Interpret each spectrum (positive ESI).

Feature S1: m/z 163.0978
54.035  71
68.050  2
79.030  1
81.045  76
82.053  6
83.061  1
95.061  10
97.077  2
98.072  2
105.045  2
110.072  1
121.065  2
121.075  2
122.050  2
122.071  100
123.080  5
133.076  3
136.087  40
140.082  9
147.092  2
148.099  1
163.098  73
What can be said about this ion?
Composition C8H11N4+; not identified further. Estimated probability 1.00. Observed at 13.7 min.
Fragment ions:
- 163.098 C8H11N4+ precursor
- 136.087 C7H10N3+ (loss of HCN)
- 122.071 C6H8N3+ (loss of C2H3N)
- 95.061 C5H7N2+ (loss of C3H4N2)
- 81.045 C4H5N2+ (loss of C4H6N2)
- 54.035 C3H4N+

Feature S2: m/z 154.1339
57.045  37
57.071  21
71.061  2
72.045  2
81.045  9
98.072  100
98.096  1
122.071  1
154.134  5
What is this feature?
Ion C8H16N3+, likely [M+H]+ of C8H15N3; structure open. Estimated probability 0.95. Observed at 13.7 min.
Fragment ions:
- 154.134 C8H16N3+ precursor
- 98.072 C4H8N3+ (loss of C4H8)
- 81.045 C4H5N2+ (loss of C4H11N)
- 57.071 C4H9+ (loss of C4H7N3)
- 57.045 C2H5N2+ (loss of C6H11N)

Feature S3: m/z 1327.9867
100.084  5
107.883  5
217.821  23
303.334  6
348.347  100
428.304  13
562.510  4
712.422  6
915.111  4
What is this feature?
Not annotated. Observed at 13.6 min.

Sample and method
Mass spectrometer: Q Exactive HF
Preparation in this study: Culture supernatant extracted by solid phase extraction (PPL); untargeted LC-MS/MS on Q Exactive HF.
Extract: solid phase extraction (PPL)
Material: culture supernatant
Study: Iron Oxidizing Bacteria Exo-Metabolomics
Tags: Non-targeted Metabolomics, Iron Oxidizing Bacteria, Exo-Metabolome
